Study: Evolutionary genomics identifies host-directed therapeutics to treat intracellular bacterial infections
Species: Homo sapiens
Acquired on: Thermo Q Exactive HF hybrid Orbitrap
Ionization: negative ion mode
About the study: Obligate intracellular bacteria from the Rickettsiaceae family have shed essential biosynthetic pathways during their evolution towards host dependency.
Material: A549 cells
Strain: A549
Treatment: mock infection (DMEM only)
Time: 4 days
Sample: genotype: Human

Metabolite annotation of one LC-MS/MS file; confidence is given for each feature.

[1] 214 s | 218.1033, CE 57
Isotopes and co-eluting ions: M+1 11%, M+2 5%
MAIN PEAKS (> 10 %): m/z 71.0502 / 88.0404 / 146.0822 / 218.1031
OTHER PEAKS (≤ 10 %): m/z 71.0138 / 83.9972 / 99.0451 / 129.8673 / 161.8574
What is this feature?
[M-H]-, C9H17NO5, CC(C)(CO)C(O)C(=O)NCCC(=O)O, pantothenic acid [level 2].
Peak assignments: 71.0138: C3H3O2- loss of C6H13NO3; 71.0502: C4H7O- from *C(C)(C)CO; 88.0404: C3H6NO2- loss of C6H10O3; 99.0451: C5H7O2- loss of C4H9NO3; 146.0822: C6H12NO3- from *NC(=O)C(O)C(C)(C)CO; 218.1031: precursor

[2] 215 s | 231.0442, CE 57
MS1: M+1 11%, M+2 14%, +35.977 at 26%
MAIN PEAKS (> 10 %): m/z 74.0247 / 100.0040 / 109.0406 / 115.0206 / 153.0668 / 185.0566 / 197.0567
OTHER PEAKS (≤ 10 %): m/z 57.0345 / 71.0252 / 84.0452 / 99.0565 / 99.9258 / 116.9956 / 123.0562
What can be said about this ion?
C8H11N2O4S-; most likely C8H12N2O4S as [M-H]-. No structure assigned. Likely class: Carboxylic acids and derivatives. Estimated probability 0.99.
Peak assignments: 57.0345: C3H5O- loss of C5H6N2O3S; 71.0252: C2H3N2O- loss of C6H8O3S; 74.0247: C2H4NO2- loss of C6H7NO2S; 84.0452: C4H6NO- loss of C4H5NO3S; 99.0565: C4H7N2O- loss of C4H4O3S; 100.0040: C3H2NO3- loss of C5H9NOS; 109.0406: C5H5N2O- loss of C3H6O3S; 123.0562: C6H7N2O- loss of C2H4O3S; 153.0668: C7H9N2O2- loss of CH2O2S; 185.0566: C7H9N2O4- loss of CH2S; 197.0567: C8H9N2O4- loss of H2S
Chance of each structure for C8H12N2O4S [M-H]-: 47% 2-[(3-acetyl-1,3-thiazolidine-4-carbonyl)amino]acetic acid, CC(=O)N1CSCC1C(=O)NCC(=O)O; 53% none of these

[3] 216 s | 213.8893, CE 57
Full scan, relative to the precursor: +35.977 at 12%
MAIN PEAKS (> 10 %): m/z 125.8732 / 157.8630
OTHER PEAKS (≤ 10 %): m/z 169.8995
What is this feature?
Not annotated.

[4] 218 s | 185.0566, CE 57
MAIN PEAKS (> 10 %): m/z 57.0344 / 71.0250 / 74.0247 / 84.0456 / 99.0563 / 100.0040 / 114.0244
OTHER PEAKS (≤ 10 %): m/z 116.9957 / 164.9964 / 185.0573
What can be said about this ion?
The ion is C7H9N2O4-. Likely class: Carboxylic acids and derivatives. May be an in-source fragment. Estimated probability 1.00.
Peak assignments: 57.0344: C3H5O- loss of C4H4N2O3; 71.0250: C2H3N2O- loss of C5H6O3; 74.0247: C2H4NO2- loss of C5H5NO2; 84.0456: C4H6NO- loss of C3H3NO3; 99.0563: C4H7N2O- loss of C3H2O3; 100.0040: C3H2NO3- loss of C4H7NO; 185.0573: precursor

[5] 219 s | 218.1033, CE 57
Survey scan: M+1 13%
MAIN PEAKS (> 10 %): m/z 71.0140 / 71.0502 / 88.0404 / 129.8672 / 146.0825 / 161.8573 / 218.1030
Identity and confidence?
C9H17NO5, seen as [M-H]-; assigned to pantothenic acid, CC(C)(CO)C(O)C(=O)NCCC(=O)O. Estimated probability 0.96.
Peak assignments: 71.0140: C3H3O2- loss of C6H13NO3; 71.0502: C4H7O- from *C(C)(C)CO; 88.0404: C3H6NO2- loss of C6H10O3; 146.0825: C6H12NO3- from *NC(=O)C(O)C(C)(C)CO; 218.1030: precursor
Chance of each structure for C9H17NO5 [M-H]-: 96% pantothenic acid, CC(C)(CO)C(O)C(=O)NCCC(=O)O; 4% none of these

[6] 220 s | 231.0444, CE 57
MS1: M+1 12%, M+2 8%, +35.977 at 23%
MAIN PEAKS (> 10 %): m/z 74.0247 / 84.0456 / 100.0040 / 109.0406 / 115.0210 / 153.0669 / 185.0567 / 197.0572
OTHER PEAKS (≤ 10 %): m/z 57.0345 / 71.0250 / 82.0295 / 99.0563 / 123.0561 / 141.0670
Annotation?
C8H11N2O4S-; most likely C8H12N2O4S as [M-H]-. No structure assigned. Estimated probability 0.99.
Peak assignments: 57.0345: C3H5O- loss of C5H6N2O3S; 71.0250: C2H3N2O- loss of C6H8O3S; 74.0247: C2H4NO2- loss of C6H7NO2S; 84.0456: C4H6NO- loss of C4H5NO3S; 99.0563: C4H7N2O- loss of C4H4O3S; 100.0040: C3H2NO3- loss of C5H9NOS; 109.0406: C5H5N2O- loss of C3H6O3S; 123.0561: C6H7N2O- loss of C2H4O3S; 153.0669: C7H9N2O2- loss of CH2O2S; 185.0567: C7H9N2O4- loss of CH2S; 197.0572: C8H9N2O4- loss of H2S
Chance of each structure for C8H12N2O4S [M-H]-: 47% 2-[(3-acetyl-1,3-thiazolidine-4-carbonyl)amino]acetic acid, CC(=O)N1CSCC1C(=O)NCC(=O)O; 53% none of these

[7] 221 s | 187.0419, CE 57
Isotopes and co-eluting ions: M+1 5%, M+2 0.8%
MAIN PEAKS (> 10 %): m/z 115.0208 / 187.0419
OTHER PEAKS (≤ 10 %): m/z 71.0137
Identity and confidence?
No annotation.

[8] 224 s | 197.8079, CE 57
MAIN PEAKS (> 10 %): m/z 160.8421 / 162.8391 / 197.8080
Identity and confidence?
No annotation.
